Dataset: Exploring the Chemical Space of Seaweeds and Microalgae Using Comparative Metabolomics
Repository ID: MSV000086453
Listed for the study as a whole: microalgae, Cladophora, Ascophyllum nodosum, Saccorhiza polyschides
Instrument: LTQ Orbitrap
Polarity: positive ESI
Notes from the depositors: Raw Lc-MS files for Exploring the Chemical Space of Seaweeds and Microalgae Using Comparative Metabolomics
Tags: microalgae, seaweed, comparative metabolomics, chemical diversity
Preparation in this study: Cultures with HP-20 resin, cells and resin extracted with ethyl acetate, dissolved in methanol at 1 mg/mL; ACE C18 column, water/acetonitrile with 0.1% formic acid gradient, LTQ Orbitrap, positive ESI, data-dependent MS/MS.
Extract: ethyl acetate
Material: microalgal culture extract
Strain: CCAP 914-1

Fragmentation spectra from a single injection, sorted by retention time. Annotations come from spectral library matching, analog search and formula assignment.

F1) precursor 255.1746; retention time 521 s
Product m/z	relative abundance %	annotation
60.066	6
95.873	6
100.950	5
107.087	6
116.839	6
125.836	7
149.097	8	C10H13O+
169.101	11	C13H13+
171.117	13	C13H15+
185.133	11	C14H17+
195.117	28	C15H15+
197.132	100	C15H17+
199.112	34	C14H15O+
204.983	10
205.068	49
205.153	9
207.116	7	C16H15+
209.130	8
211.148	70	C16H19+
212.156	44	C16H20+•
213.127	20	C15H17O+
213.164	72	C16H21+
214.824	5
222.140	19	C17H18+•
237.164	8	C18H21+
255.174	81	C18H23O+ precursor
Assignment: Composition C18H23O+; not identified further.

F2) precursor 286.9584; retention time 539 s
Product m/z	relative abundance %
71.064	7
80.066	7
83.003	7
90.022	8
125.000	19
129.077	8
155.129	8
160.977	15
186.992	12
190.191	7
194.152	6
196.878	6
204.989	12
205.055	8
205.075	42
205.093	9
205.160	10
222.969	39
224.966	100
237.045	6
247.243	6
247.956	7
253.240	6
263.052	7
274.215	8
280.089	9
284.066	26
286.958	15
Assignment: No confident match or formula.

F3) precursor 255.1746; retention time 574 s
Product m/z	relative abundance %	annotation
71.937	5
73.985	5
80.056	6
93.965	5
118.092	6
125.834	8
127.004	5
141.070	5	C11H9+
141.178	5
153.997	7
169.101	8	C13H13+
185.083	5
195.087	7
195.117	17	C15H15+
197.132	40	C15H17+
199.112	27	C14H15O+
205.073	43
205.158	9	C14H21O+
211.148	100	C16H19+
212.156	9
213.127	9	C15H17O+
213.164	17	C16H21+
242.089	5
249.848	9
255.174	37	C18H23O+ precursor
Assignment: Composition C18H23O+; not identified further.

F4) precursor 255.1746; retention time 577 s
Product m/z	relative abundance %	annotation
69.031	5
74.048	5
108.136	5
110.151	5
125.841	6
141.070	6	C11H9+
143.085	7	C11H11+
151.926	7
157.101	7	C12H13+
169.101	10	C13H13+
185.132	9	C14H17+
188.957	5
195.117	24	C15H15+
197.132	35	C15H17+
197.846	4
199.111	31	C14H15O+
204.987	5
205.073	38
205.158	7	C14H21O+
209.133	10	C16H17+
211.148	100	C16H19+
212.156	13	C16H20+•
213.163	21	C16H21+
222.140	8
237.163	7	C18H21+
250.028	5
255.174	37	C18H23O+ precursor
Assignment: Composition C18H23O+; not identified further.

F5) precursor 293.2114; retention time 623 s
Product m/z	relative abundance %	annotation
70.881	5
71.017	5
77.076	6
131.086	7	C10H11+
133.101	10	C10H13+
137.096	100	C9H13O+
145.101	20	C11H13+
147.117	13	C11H15+
149.096	8	C10H13O+
159.117	7	C12H15+
173.133	14	C13H17+
187.148	20	C14H19+
189.128	9	C13H17O+
195.087	7
197.132	11	C15H17+
203.023	7
204.989	8
205.075	40
205.160	17	C14H21O+
229.195	11	C17H25+
237.113	7
239.179	11	C18H23+
247.205	37	C17H27O+
253.315	6
257.189	22	C18H25O+
275.200	11	C18H27O2+
284.067	23
293.211	52	C18H29O3+ precursor
Assignment: Composition C18H29O3+; not identified further.

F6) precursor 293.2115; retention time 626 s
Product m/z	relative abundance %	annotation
119.086	6	C9H11+
125.842	5
131.085	6	C10H11+
133.101	10	C10H13+
137.096	100	C9H13O+
145.101	13	C11H13+
147.117	9	C11H15+
151.112	4	C10H15O+
159.117	9	C12H15+
161.133	10	C12H17+
163.111	6	C11H15O+
171.117	8
173.133	13	C13H17+
177.127	6	C12H17O+
187.148	18	C14H19+
204.988	5
205.073	26
205.158	13	C14H21O+
229.195	11	C17H25+
233.190	6	C16H25O+
239.179	7	C18H23+
247.205	29	C17H27O+
249.862	5
257.190	15	C18H25O+
274.230	4
275.200	17	C18H27O2+
284.066	12
293.211	41	C18H29O3+ precursor
Assignment: Composition C18H29O3+; not identified further.

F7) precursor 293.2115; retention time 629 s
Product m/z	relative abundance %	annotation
105.070	5	C8H9+
131.086	5	C10H11+
133.101	15	C10H13+
137.096	100	C9H13O+
145.101	14	C11H13+
147.117	8	C11H15+
149.097	5	C10H13O+
159.117	12	C12H15+
161.133	6	C12H17+
163.112	8	C11H15O+
171.117	11
173.132	11	C13H17+
175.112	4	C12H15O+
177.128	6	C12H17O+
187.148	14	C14H19+
189.127	7	C13H17O+
197.132	5	C15H17+
205.074	19
205.158	8	C14H21O+
215.142	5	C15H19O+
229.195	8	C17H25+
233.189	5	C16H25O+
239.180	8	C18H23+
247.206	28	C17H27O+
257.190	14	C18H25O+
275.200	13	C18H27O2+
284.066	8
293.211	43	C18H29O3+ precursor
Assignment: Composition C18H29O3+; not identified further.

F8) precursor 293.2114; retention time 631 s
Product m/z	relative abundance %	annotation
105.070	6	C8H9+
119.086	6	C9H11+
131.085	5	C10H11+
133.101	14	C10H13+
137.096	100	C9H13O+
145.101	12	C11H13+
147.117	9	C11H15+
149.096	6	C10H13O+
151.112	4	C10H15O+
159.117	9	C12H15+
161.133	6	C12H17+
163.112	7	C11H15O+
171.117	6
173.132	10	C13H17+
177.127	5	C12H17O+
187.148	15	C14H19+
195.088	4
197.132	7	C15H17+
205.075	17
205.158	7	C14H21O+
215.180	4	C16H23+
229.195	13	C17H25+
239.179	9	C18H23+
247.205	24	C17H27O+
257.190	17	C18H25O+
275.199	12
284.066	10
293.211	46	C18H29O3+ precursor
Assignment: Composition C18H29O3+; not identified further.

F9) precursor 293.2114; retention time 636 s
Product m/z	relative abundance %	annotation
119.086	5	C9H11+
131.085	7	C10H11+
133.101	10	C10H13+
135.080	5	C9H11O+
137.096	100	C9H13O+
145.101	16	C11H13+
147.117	6	C11H15+
149.096	6	C10H13O+
151.111	6	C10H15O+
159.117	8	C12H15+
161.132	6	C12H17+
171.116	6
173.132	7	C13H17+
177.128	6	C12H17O+
184.911	6
187.148	16	C14H19+
205.073	34
205.158	8	C14H21O+
208.152	5
215.143	6	C15H19O+
229.195	8	C17H25+
233.191	5	C16H25O+
239.178	7
247.206	29	C17H27O+
257.189	16	C18H25O+
275.201	11	C18H27O2+
284.066	17
293.211	39	C18H29O3+ precursor
Assignment: Composition C18H29O3+; not identified further.

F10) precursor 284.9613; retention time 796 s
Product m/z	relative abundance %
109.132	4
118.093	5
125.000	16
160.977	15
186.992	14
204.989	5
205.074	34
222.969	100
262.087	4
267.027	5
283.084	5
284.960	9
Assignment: [M+H]+ of C6H12Cl3O4P: Tris(2-chloroethyl) phosphate, O=P(OCCCl)(OCCCl)OCCCl. Class: Organic phosphoric acids and derivatives.
Possible structures for C6H12Cl3O4P [M+H]+ (probability): Tris(2-chloroethyl) phosphate, O=P(OCCCl)(OCCCl)OCCCl (0.90); something else (0.10)

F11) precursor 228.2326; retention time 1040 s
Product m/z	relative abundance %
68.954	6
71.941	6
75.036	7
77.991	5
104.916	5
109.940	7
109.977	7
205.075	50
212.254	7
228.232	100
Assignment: Unassigned.

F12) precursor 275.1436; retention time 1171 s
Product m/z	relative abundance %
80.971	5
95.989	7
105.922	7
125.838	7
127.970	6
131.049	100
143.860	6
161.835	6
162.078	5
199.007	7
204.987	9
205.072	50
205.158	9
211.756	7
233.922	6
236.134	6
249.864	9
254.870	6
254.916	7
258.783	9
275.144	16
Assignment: Unassigned.

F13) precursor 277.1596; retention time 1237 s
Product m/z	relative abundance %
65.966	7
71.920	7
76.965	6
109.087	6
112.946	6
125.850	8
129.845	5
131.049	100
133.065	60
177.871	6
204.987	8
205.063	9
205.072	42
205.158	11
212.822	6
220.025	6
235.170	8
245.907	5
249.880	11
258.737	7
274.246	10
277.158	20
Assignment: Not annotated.

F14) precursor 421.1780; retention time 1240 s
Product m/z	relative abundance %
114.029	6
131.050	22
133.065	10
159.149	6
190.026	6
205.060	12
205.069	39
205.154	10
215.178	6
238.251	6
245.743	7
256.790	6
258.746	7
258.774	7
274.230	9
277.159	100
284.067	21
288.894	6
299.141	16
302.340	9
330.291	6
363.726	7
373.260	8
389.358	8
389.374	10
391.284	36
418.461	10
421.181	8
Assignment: No annotation.

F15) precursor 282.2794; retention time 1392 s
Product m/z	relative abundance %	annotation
135.117	8	C10H15+
149.132	10	C11H17+
163.148	7
177.164	8
191.179	4
204.991	4
205.076	20
205.161	4
247.242	100	C18H31+
274.234	4
282.279	16	C18H36NO+ precursor
Assignment: Composition C18H36NO+; not identified further.

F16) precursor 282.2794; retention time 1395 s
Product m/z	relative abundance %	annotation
135.117	9	C10H15+
149.133	11	C11H17+
163.148	8
177.164	7
191.179	7
205.075	14
247.242	100	C18H31+
282.279	17	C18H36NO+ precursor
Assignment: Composition C18H36NO+; not identified further. Class: Fatty Acyls.

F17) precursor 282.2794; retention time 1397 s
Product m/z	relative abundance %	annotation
95.086	4	C7H11+
135.117	6	C10H15+
149.132	11	C11H17+
163.148	9
177.164	8
191.179	5
205.072	8
247.242	100	C18H31+
282.279	21	C18H36NO+ precursor
Assignment: Composition C18H36NO+; not identified further. Class: Fatty Acyls.

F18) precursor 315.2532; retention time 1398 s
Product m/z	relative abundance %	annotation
139.112	8	C9H15O+
185.117	38	C10H17O3+
203.128	45	C10H19O4+
205.073	11
259.190	100	C14H27O4+
284.066	6
Assignment: C18H34O4, [M+H]+: Dibutyl sebacate or an isomer (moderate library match). CCCCOC(=O)CCCCCCCCC(=O)OCCCC. Belongs to Fatty Acyls.

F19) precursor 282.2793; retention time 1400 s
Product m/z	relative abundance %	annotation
95.086	4	C7H11+
135.117	7	C10H15+
149.132	10	C11H17+
163.148	9
177.164	8
191.179	7
205.072	6
247.242	100	C18H31+
282.279	24	C18H36NO+ precursor
Assignment: Composition C18H36NO+; not identified further. Class: Fatty Acyls.

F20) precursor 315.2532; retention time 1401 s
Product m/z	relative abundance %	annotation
139.112	7	C9H15O+
185.117	34	C10H17O3+
203.128	40	C10H19O4+
205.074	12
259.190	100	C14H27O4+
284.066	5
Assignment: Formula C18H34O4, ion [M+H]+. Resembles Dibutyl sebacate (CCCCOC(=O)CCCCCCCCC(=O)OCCCC) but not peak for peak; possibly an isomer.

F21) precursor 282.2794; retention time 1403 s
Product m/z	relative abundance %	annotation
109.101	4	C8H13+
135.117	8	C10H15+
149.133	10	C11H17+
163.148	8
170.154	4	C10H20NO+
177.164	8
184.170	4	C11H22NO+
191.179	6
205.075	6
226.216	5	C14H28NO+
247.242	100	C18H31+
282.279	25	C18H36NO+ precursor
Assignment: Composition C18H36NO+; not identified further. Class: Fatty Acyls.

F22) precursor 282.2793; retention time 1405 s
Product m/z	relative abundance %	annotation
135.117	7	C10H15+
142.122	5	C8H16NO+
149.132	10	C11H17+
163.148	9
177.164	8
191.179	6
198.185	4	C12H24NO+
205.080	8
226.216	4	C14H28NO+
247.242	100	C18H31+
282.279	32	C18H36NO+ precursor
Assignment: Composition C18H36NO+; not identified further. Class: Fatty Acyls.
